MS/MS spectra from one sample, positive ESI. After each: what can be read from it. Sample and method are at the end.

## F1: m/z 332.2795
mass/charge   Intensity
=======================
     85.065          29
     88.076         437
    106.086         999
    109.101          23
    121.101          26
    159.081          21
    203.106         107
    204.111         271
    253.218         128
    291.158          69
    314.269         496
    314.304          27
Ion C18H38NO4+, likely [M+H]+ of C18H37NO4; structure open. Estimated probability 0.84. Observed at 8.0 min.
Peak assignments: 88.076 = C4H10NO+; 106.086 = C4H12NO2+; 253.218 = C16H29O2+ loss of C2H9NO2; 314.269 = C18H36NO3+ loss of H2O

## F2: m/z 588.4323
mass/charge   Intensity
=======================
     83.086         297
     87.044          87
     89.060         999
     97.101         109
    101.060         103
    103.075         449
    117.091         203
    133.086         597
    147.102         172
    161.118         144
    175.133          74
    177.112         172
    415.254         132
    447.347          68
Ion C28H62NO11+, likely [M+NH4]+ of C28H58O11; structure open. Estimated probability 0.99. Observed at 7.8 min.
Chance of each structure for C28H58O11 [M+NH4]+: OCCCCCCCCCCOCCOCCOCCOCCOCCOCCOCCOCCOCCO (in silico): 0.09; CCCCCCCCOCCOCCOCCOCCOCCOCCOCCOCCOCCOCCO: 0.07; CCCCCCCOCCOCCOCCOCCOCCOCCOCCOCCOCCOCCOC: 0.04; something else: 0.80
Peak assignments: 83.086 = C6H11+; 87.044 = C4H7O2+; 89.060 = C4H9O2+; 97.101 = C7H13+; 101.060 = C5H9O2+; 103.075 = C5H11O2+; 117.091 = C6H13O2+; 133.086 = C6H13O3+; 147.102 = C7H15O3+; 161.118 = C8H17O3+; 175.133 = C9H19O3+; 177.112 = C8H17O4+; 415.254 = C18H39O10+

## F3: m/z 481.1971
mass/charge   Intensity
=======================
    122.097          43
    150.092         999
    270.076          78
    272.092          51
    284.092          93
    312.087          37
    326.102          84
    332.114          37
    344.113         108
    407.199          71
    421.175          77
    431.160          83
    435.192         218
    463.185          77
Ion C26H29N2O7+, likely [M+H]+ of C26H28N2O7; structure open. Estimated probability 0.88. Observed at 8.2 min.
Peak assignments: 122.097 = C8H12N+; 150.092 = C9H12NO+; 270.076 = C15H12NO4+; 272.092 = C15H14NO4+; 284.092 = C16H14NO4+; 326.102 = C18H16NO5+; 344.113 = C18H18NO6+; 407.199 = C24H27N2O4+ loss of C2H2O3; 421.175 = C24H25N2O5+ loss of C2H4O2; 431.160 = C25H23N2O5+ loss of CH6O2; 435.192 = C25H27N2O5+ loss of CH2O2; 463.185 = C26H27N2O6+ loss of H2O

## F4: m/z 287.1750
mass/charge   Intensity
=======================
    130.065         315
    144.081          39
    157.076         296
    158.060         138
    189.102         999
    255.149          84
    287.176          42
Best formula C17H22N2O2 as [M+H]+; not identified further. Observed at 8.5 min.
Peak assignments: 130.065 = C9H8N+; 157.076 = C10H9N2+; 158.060 = C10H8NO+; 189.102 = C11H13N2O+ loss of C6H10O; 255.149 = C16H19N2O+ loss of CH4O; 287.176 = C17H23N2O2+ precursor

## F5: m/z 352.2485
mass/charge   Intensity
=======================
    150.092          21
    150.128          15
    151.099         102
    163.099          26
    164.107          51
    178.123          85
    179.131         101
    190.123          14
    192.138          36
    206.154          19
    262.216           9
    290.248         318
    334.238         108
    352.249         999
Composition C20H34NO4+; not identified further. Estimated probability 1.00. Observed at 8.2 min.
Peak assignments: 150.092 = C9H12NO+; 150.128 = C10H16N+; 151.099 = C9H13NO+•; 164.107 = C10H14NO+; 178.123 = C11H16NO+; 179.131 = C11H17NO+•; 190.123 = C12H16NO+; 192.138 = C12H18NO+; 206.154 = C13H20NO+; 290.248 = C19H32NO+ loss of CH2O3; 334.238 = C20H32NO3+ loss of H2O; 352.249 = C20H34NO4+ precursor

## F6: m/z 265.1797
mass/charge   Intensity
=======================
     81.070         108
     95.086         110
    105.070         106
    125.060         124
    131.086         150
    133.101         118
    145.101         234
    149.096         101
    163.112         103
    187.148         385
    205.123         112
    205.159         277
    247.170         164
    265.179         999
Composition C16H25O3+; not identified further. Estimated probability 1.00. Observed at 7.9 min.
Peak assignments: 81.070 = C6H9+; 95.086 = C7H11+; 105.070 = C8H9+; 125.060 = C7H9O2+; 131.086 = C10H11+; 133.101 = C10H13+; 145.101 = C11H13+; 149.096 = C10H13O+; 163.112 = C11H15O+; 187.148 = C14H19+ loss of C2H6O3; 205.123 = C13H17O2+ loss of C3H8O; 205.159 = C14H21O+ loss of C2H4O2; 247.170 = C16H23O2+ loss of H2O; 265.179 = C16H25O3+ precursor

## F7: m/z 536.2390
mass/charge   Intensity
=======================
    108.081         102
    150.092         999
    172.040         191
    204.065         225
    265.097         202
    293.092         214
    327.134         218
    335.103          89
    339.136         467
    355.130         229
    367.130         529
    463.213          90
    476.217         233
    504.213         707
Ion C29H34N3O7+, likely [M+H]+ of C29H33N3O7; structure open. Likely class: Tetrapyrroles and derivatives. Estimated probability 0.96. Observed at 9.0 min.
Peak assignments: 108.081 = C7H10N+; 150.092 = C9H12NO+; 172.040 = C10H6NO2+; 204.065 = C11H10NO3+; 265.097 = C16H13N2O2+; 293.092 = C17H13N2O3+; 327.134 = C18H19N2O4+; 335.103 = C19H15N2O4+; 339.136 = C22H17N3O+•; 355.130 = C19H19N2O5+; 367.130 = C20H19N2O5+; 463.213 = C28H31O6+ loss of CH3N3O; 476.217 = C27H30N3O5+ loss of C2H4O2; 504.213 = C28H30N3O6+ loss of CH4O

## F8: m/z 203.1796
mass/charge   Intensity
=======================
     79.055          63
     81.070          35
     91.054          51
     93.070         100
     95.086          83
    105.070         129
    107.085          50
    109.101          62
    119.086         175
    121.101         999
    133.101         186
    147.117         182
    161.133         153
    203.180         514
Composition C15H23+; not identified further. Estimated probability 1.00. Observed at 8.9 min.
Peak assignments: 79.055 = C6H7+; 91.054 = C7H7+; 93.070 = C7H9+; 95.086 = C7H11+; 105.070 = C8H9+ loss of C7H14; 107.085 = C8H11+ loss of C7H12; 109.101 = C8H13+ loss of C7H10; 119.086 = C9H11+ loss of C6H12; 121.101 = C9H13+ loss of C6H10; 133.101 = C10H13+ loss of C5H10; 147.117 = C11H15+ loss of C4H8; 161.133 = C12H17+ loss of C3H6; 203.180 = C15H23+ precursor

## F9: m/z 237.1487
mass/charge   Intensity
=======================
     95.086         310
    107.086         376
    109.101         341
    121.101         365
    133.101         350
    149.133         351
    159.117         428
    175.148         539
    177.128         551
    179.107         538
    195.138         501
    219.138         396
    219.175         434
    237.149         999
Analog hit: Eremofortin B | C=C(C)C1CC2(C)C(=CC1=O)C1OC1C(O)C2C | [M+H]+ | delta -12.0000 | -C. Formula C14H20O3, [M+H]+. The formula is firmer than the structure. Observed at 8.3 min.
Peak assignments: 95.086 = C7H11+; 107.086 = C8H11+; 109.101 = C8H13+; 121.101 = C9H13+; 133.101 = C10H13+; 149.133 = C11H17+ loss of C3H4O3; 159.117 = C12H15+ loss of C2H6O3; 175.148 = C13H19+ loss of CH2O3; 177.128 = C12H17O+ loss of C2H4O2; 179.107 = C11H15O2+ loss of C3H6O; 219.138 = C14H19O2+ loss of H2O; 237.149 = C14H21O3+ precursor

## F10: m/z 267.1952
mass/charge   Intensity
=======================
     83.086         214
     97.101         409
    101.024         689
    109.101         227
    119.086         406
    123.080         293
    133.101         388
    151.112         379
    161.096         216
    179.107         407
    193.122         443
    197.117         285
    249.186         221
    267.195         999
Composition C16H27O3+; not identified further. Estimated probability 1.00. Observed at 8.8 min.
Peak assignments: 83.086 = C6H11+; 97.101 = C7H13+; 101.024 = C4H5O3+; 109.101 = C8H13+; 119.086 = C9H11+; 123.080 = C8H11O+; 133.101 = C10H13+; 151.112 = C10H15O+; 179.107 = C11H15O2+ loss of C5H12O; 193.122 = C12H17O2+ loss of C4H10O; 197.117 = C11H17O3+ loss of C5H10; 249.186 = C16H25O2+ loss of H2O; 267.195 = C16H27O3+ precursor

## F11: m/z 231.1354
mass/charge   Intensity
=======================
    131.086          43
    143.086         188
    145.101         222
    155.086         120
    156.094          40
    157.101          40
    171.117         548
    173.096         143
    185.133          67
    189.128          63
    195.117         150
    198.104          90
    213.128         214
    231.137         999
Composition C13H20NaO2+; not identified further. Another ion of the same compound would help confirm this. Estimated probability 0.98. Observed at 8.6 min.
Peak assignments: 131.086 = C10H11+; 143.086 = C11H11+ loss of C2H9NaO2; 145.101 = C11H13+ loss of C2H7NaO2; 157.101 = C12H13+ loss of CH7NaO2; 171.117 = C13H15+ loss of H5NaO2; 189.128 = C13H17O+ loss of H3NaO; 231.137 = C13H20NaO2+ precursor

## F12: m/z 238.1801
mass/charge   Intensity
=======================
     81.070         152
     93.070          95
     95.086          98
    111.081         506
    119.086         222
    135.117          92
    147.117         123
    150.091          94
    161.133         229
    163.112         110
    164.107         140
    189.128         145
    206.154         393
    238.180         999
Composition C14H24NO2+; not identified further. Estimated probability 0.95. Observed at 8.2 min.
Peak assignments: 81.070 = C6H9+; 93.070 = C7H9+; 95.086 = C7H11+; 111.081 = C7H11O+; 119.086 = C9H11+; 135.117 = C10H15+; 147.117 = C11H15+ loss of C3H9NO2; 150.091 = C9H12NO+ loss of C5H12O; 161.133 = C12H17+ loss of C2H7NO2; 163.112 = C11H15O+ loss of C3H9NO; 164.107 = C10H14NO+ loss of C4H10O; 189.128 = C13H17O+ loss of CH7NO; 206.154 = C13H20NO+ loss of CH4O; 238.180 = C14H24NO2+ precursor

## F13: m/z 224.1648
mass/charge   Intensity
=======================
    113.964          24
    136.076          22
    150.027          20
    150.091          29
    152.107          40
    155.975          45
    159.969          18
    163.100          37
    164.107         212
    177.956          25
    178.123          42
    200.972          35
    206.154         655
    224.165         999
Ion C13H22NO2+, likely [M+H]+ of C13H21NO2; structure open. Estimated probability 0.87. Observed at 8.0 min.
Peak assignments: 150.091 = C9H12NO+ loss of C4H10O; 152.107 = C9H14NO+ loss of C4H8O; 164.107 = C10H14NO+ loss of C3H8O; 178.123 = C11H16NO+ loss of C2H6O; 206.154 = C13H20NO+ loss of H2O; 224.165 = C13H22NO2+ precursor

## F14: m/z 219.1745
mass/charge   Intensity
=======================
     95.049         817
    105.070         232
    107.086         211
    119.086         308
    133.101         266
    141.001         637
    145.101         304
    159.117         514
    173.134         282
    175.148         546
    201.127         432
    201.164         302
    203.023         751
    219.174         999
Composition C15H23O+; not identified further. Estimated probability 0.97. Observed at 8.5 min.
Peak assignments: 95.049 = C6H7O+; 105.070 = C8H9+; 107.086 = C8H11+; 119.086 = C9H11+; 133.101 = C10H13+ loss of C5H10O; 145.101 = C11H13+ loss of C4H10O; 159.117 = C12H15+ loss of C3H8O; 175.148 = C13H19+ loss of C2H4O; 201.164 = C15H21+ loss of H2O; 219.174 = C15H23O+ precursor

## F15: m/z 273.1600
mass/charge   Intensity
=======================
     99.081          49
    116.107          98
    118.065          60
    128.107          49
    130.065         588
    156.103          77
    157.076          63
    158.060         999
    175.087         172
Ion C16H21N2O2+, likely [M+H]+ of C16H20N2O2; structure open. Estimated probability 0.99. Observed at 8.2 min.
Chance of each structure for C16H20N2O2 [M+H]+: N-[2-(1H-indol-3-yl)-2-oxoethyl]hexanamide, CCCCCC(=O)NCC(=O)c1c[nH]c2ccccc12: 0.31; something else: 0.69
Peak assignments: 99.081 = C6H11O+; 116.107 = C6H14NO+; 118.065 = C8H8N+; 128.107 = C7H14NO+; 130.065 = C9H8N+; 156.103 = C8H14NO2+; 157.076 = C10H9N2+; 158.060 = C10H8NO+; 175.087 = C10H11N2O+ loss of C6H10O

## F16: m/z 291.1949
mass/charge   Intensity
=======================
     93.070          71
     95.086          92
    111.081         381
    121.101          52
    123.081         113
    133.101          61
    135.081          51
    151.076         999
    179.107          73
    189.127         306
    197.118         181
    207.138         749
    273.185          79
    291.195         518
Composition C18H27O3+; not identified further. Estimated probability 0.99. Observed at 8.4 min.
Peak assignments: 93.070 = C7H9+; 95.086 = C7H11+; 111.081 = C7H11O+; 121.101 = C9H13+; 123.081 = C8H11O+; 133.101 = C10H13+; 135.081 = C9H11O+; 151.076 = C9H11O2+; 179.107 = C11H15O2+; 189.127 = C13H17O+; 197.118 = C11H17O3+ loss of C7H10; 207.138 = C13H19O2+ loss of C5H8O; 273.185 = C18H25O2+ loss of H2O; 291.195 = C18H27O3+ precursor

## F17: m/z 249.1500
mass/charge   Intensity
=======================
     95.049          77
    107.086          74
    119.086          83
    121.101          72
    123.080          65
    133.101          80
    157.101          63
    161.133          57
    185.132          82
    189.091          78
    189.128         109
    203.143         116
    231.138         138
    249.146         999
No confident match or formula. Observed at 8.2 min.

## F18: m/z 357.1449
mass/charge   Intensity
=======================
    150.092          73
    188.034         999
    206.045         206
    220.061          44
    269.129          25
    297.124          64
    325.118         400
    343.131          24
Tentative composition C19H21N2O5+. Estimated probability 0.85. Observed at 8.3 min.
Peak assignments: 150.092 = C9H12NO+; 188.034 = C10H6NO3+; 206.045 = C10H8NO4+; 220.061 = C11H10NO4+; 297.124 = C17H17N2O3+ loss of C2H4O2; 325.118 = C18H17N2O4+ loss of CH4O

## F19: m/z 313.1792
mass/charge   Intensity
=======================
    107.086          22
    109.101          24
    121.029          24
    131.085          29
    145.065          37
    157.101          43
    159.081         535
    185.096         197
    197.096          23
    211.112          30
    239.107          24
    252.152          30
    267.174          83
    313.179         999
Composition C20H25O3+; not identified further. Likely class: Prenol lipids. Estimated probability 1.00. Observed at 8.1 min.
Peak assignments: 107.086 = C8H11+; 109.101 = C8H13+; 121.029 = C7H5O2+; 131.085 = C10H11+; 145.065 = C10H9O+; 157.101 = C12H13+; 159.081 = C11H11O+; 185.096 = C13H13O+; 197.096 = C14H13O+; 211.112 = C15H15O+; 239.107 = C16H15O2+ loss of C4H10O; 267.174 = C19H23O+ loss of CH2O2; 313.179 = C20H25O3+ precursor

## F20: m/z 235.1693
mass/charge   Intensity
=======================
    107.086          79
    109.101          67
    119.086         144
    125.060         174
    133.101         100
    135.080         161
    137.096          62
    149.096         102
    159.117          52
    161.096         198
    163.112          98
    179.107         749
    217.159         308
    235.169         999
Ion C15H23O2+, likely [M+H]+ of C15H22O2; structure open. Estimated probability 0.72. Observed at 8.1 min.
Peak assignments: 107.086 = C8H11+; 109.101 = C8H13+; 119.086 = C9H11+; 125.060 = C7H9O2+; 133.101 = C10H13+; 135.080 = C9H11O+; 137.096 = C9H13O+ loss of C6H10O; 149.096 = C10H13O+ loss of C5H10O; 159.117 = C12H15+ loss of C3H8O2; 161.096 = C11H13O+ loss of C4H10O; 163.112 = C11H15O+ loss of C4H8O; 179.107 = C11H15O2+ loss of C4H8; 217.159 = C15H21O+ loss of H2O; 235.169 = C15H23O2+ precursor

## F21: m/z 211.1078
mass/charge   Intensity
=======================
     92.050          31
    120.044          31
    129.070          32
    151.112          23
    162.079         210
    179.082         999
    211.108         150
Ion C10H15N2O3+, likely [M+H]+ of C10H14N2O3; structure open. Estimated probability 0.75. Observed at 7.9 min.
Peak assignments: 162.079 = C9H10N2O+•; 179.082 = C9H11N2O2+ loss of CH4O; 211.108 = C10H15N2O3+ precursor

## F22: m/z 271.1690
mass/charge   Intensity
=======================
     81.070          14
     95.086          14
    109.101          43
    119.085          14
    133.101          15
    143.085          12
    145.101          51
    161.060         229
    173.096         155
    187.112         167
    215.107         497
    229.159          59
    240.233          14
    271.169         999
Composition C18H23O2+; not identified further. Estimated probability 1.00. Observed at 8.8 min.
Peak assignments: 109.101 = C8H13+; 145.101 = C11H13+; 161.060 = C10H9O2+; 173.096 = C12H13O+ loss of C6H10O; 187.112 = C13H15O+ loss of C5H8O; 215.107 = C14H15O2+ loss of C4H8; 229.159 = C16H21O+ loss of C2H2O; 271.169 = C18H23O2+ precursor

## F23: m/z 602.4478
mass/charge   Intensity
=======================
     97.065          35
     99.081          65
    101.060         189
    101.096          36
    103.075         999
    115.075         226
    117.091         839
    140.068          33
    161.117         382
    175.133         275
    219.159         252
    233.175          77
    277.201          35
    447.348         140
Ion C29H64NO11+, likely [M+NH4]+ of C29H60O11; structure open. Estimated probability 0.98. Observed at 8.4 min.
Peak assignments: 99.081 = C6H11O+; 101.060 = C5H9O2+; 103.075 = C5H11O2+; 115.075 = C6H11O2+; 117.091 = C6H13O2+; 161.117 = C8H17O3+; 175.133 = C9H19O3+; 219.159 = C11H23O4+; 233.175 = C12H25O4+

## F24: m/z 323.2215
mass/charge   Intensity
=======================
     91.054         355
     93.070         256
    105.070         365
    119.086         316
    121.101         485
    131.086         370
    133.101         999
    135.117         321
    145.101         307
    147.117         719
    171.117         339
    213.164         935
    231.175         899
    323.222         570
Composition C19H31O4+; not identified further. Estimated probability 1.00. Observed at 8.6 min.
Peak assignments: 91.054 = C7H7+; 93.070 = C7H9+; 105.070 = C8H9+; 119.086 = C9H11+; 121.101 = C9H13+; 131.086 = C10H11+; 133.101 = C10H13+; 135.117 = C10H15+; 145.101 = C11H13+; 147.117 = C11H15+; 171.117 = C13H15+; 213.164 = C16H21+; 231.175 = C16H23O+ loss of C3H8O3; 323.222 = C19H31O4+ precursor

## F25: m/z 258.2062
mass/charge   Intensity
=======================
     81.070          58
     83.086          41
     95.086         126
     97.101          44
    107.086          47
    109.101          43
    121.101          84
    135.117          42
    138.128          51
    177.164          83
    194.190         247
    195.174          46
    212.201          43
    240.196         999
Ion C14H28NO3+, likely [M+H]+ of C14H27NO3; structure open. Estimated probability 1.00. Observed at 8.1 min.
Chance of each structure for C14H27NO3 [M+H]+: 14-amino-14-oxotetradecanoic acid, NC(=O)CCCCCCCCCCCCC(=O)O (in silico): 0.12; 14-amino-7-oxotetradecanoic acid, NCCCCCCCC(=O)CCCCCC(=O)O: 0.06; something else: 0.82
Peak assignments: 81.070 = C6H9+; 83.086 = C6H11+; 95.086 = C7H11+; 97.101 = C7H13+; 107.086 = C8H11+; 109.101 = C8H13+; 121.101 = C9H13+; 135.117 = C10H15+; 138.128 = C9H16N+; 177.164 = C13H21+ loss of CH7NO3; 194.190 = C13H24N+ loss of CH2O2 + H2O; 195.174 = C13H23O+ loss of CH5NO2; 212.201 = C13H26NO+ loss of CH2O2; 240.196 = C14H26NO2+ loss of H2O

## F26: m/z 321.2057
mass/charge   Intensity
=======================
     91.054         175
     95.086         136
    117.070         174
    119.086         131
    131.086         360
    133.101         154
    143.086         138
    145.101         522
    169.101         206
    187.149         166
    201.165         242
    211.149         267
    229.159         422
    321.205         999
Ion C19H29O4+, likely [M+H]+ of C19H28O4; structure open. Estimated probability 0.79. Observed at 8.4 min.
Peak assignments: 91.054 = C7H7+; 95.086 = C7H11+; 117.070 = C9H9+; 119.086 = C9H11+; 131.086 = C10H11+; 133.101 = C10H13+; 143.086 = C11H11+; 145.101 = C11H13+; 169.101 = C13H13+; 187.149 = C14H19+; 201.165 = C15H21+; 211.149 = C16H19+; 229.159 = C16H21O+ loss of C3H8O3; 321.205 = C19H29O4+ precursor

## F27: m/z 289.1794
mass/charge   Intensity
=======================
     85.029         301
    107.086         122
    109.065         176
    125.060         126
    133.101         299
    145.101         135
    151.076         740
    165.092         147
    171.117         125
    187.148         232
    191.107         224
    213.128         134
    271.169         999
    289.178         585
Composition C18H25O3+; not identified further. Estimated probability 1.00. Observed at 8.3 min.
Peak assignments: 85.029 = C4H5O2+; 107.086 = C8H11+; 109.065 = C7H9O+; 125.060 = C7H9O2+; 133.101 = C10H13+; 145.101 = C11H13+; 151.076 = C9H11O2+; 165.092 = C10H13O2+; 171.117 = C13H15+; 187.148 = C14H19+; 191.107 = C12H15O2+ loss of C6H10O; 213.128 = C15H17O+ loss of C3H8O2; 271.169 = C18H23O2+ loss of H2O; 289.178 = C18H25O3+ precursor

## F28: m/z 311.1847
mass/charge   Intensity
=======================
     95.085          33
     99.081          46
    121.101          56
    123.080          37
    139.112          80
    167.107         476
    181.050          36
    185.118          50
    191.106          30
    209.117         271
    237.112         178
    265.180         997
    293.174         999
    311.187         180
Ion C17H27O5+, likely [M+H]+ of C17H26O5; structure open. Estimated probability 0.85. Observed at 8.5 min.
Peak assignments: 99.081 = C6H11O+; 121.101 = C9H13+; 139.112 = C9H15O+; 167.107 = C10H15O2+; 185.118 = C10H17O3+; 209.117 = C12H17O3+; 237.112 = C13H17O4+ loss of C4H10O; 265.180 = C16H25O3+ loss of CH2O2; 293.174 = C17H25O4+ loss of H2O; 311.187 = C17H27O5+ precursor

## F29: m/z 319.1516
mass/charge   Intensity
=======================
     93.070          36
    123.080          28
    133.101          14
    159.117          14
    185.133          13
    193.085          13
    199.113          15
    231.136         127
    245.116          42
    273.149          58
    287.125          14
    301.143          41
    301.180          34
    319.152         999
Composition C16H24NaO5+; not identified further. Estimated probability 0.91. Observed at 8.1 min.
Peak assignments: 93.070 = C7H9+; 123.080 = C8H11O+; 133.101 = C10H13+; 159.117 = C12H15+; 185.133 = C14H17+; 199.113 = C14H15O+; 231.136 = C13H20NaO2+ loss of C3H4O3; 245.116 = C13H18NaO3+ loss of C3H6O2; 287.125 = C15H20NaO4+ loss of CH4O; 301.143 = C16H22NaO4+ loss of H2O; 319.152 = C16H24NaO5+ precursor

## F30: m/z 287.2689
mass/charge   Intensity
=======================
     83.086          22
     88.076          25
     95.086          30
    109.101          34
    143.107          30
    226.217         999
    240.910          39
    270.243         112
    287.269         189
Ion C16H35N2O2+, likely [M+H]+ of C16H34N2O2; structure open. Estimated probability 0.98. Observed at 8.3 min.
Chance of each structure for C16H34N2O2 [M+H]+: N-[2-(2-hydroxyethylamino)ethyl]dodecanamide, CCCCCCCCCCCC(=O)NCCNCCO: 0.46; something else: 0.54
Peak assignments: 226.217 = C14H28NO+ loss of C2H7NO; 270.243 = C16H32NO2+ loss of NH3; 287.269 = C16H35N2O2+ precursor

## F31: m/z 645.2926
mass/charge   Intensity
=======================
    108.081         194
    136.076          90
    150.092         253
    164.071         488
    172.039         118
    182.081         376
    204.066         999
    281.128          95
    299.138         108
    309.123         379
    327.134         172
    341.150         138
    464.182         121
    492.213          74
Ion C35H41N4O8+, likely [M+H]+ of C35H40N4O8; structure open. Likely class: Tetrapyrroles and derivatives. Estimated probability 0.98. Observed at 8.0 min.
Chance of each structure for C35H40N4O8 [M+H]+: CCc1c(Cc2[nH]c3c(c2C)C(=O)C(C(=O)OC)C3c2[nH]c(CC3NC(=O)C(C4CO4)=C3C)c(C)c2CCC(=O)O)[nH]c(C=O)c1C (in silico): 0.13; C=CC1=C(C)C(Cc2[nH]c(C3c4[nH]c(Cc5[nH]c(C=O)c(C)c5CCO)c(C)c4C(=O)C3C(=O)OC)c(CCC(=O)O)c2C)NC1=O: 0.09; something else: 0.78
Peak assignments: 108.081 = C7H10N+; 136.076 = C8H10NO+; 150.092 = C9H12NO+; 164.071 = C9H10NO2+; 172.039 = C10H6NO2+; 182.081 = C9H12NO3+; 204.066 = C11H10NO3+; 281.128 = C17H17N2O2+; 299.138 = C17H19N2O3+; 309.123 = C18H17N2O3+; 327.134 = C18H19N2O4+; 341.150 = C19H21N2O4+; 464.182 = C25H26N3O6+; 492.213 = C27H30N3O6+

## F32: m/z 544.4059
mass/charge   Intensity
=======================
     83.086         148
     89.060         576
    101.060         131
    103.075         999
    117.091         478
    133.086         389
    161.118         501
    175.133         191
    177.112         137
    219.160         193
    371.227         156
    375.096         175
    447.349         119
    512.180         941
Ion C26H58NO10+, likely [M+NH4]+ of C26H54O10; structure open. Likely class: Organooxygen compounds. Estimated probability 0.97. Observed at 7.8 min.
Chance of each structure for C26H54O10 [M+NH4]+: OCCCCCCCCCCOCCOCCOCCOCCOCCOCCOCCOCCO (in silico): 0.10; CCCCCCCCC(O)COCCOCCOCCOCCOCCOCCOCCOCCO: 0.04; something else: 0.86
Peak assignments: 83.086 = C6H11+; 89.060 = C4H9O2+; 101.060 = C5H9O2+; 103.075 = C5H11O2+; 117.091 = C6H13O2+; 133.086 = C6H13O3+; 161.118 = C8H17O3+; 175.133 = C9H19O3+; 177.112 = C8H17O4+; 219.160 = C11H23O4+; 371.227 = C16H35O9+

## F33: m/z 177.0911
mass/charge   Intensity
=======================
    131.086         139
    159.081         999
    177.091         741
Composition C11H13O2+; not identified further. Estimated probability 1.00. Observed at 7.9 min.
Peak assignments: 131.086 = C10H11+ loss of CH2O2; 159.081 = C11H11O+ loss of H2O; 177.091 = C11H13O2+ precursor

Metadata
Organism or sample type: Pseudo-nitzschia galaxiae
Instrument: Q-Exactive
Study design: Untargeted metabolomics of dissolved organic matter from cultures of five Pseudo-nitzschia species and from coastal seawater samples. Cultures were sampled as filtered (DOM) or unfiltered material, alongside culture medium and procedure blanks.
Extract: filtered (DOM)
Material: culture dissolved organic matter
Title: Pseudonitzschia Metabolomes
Accession: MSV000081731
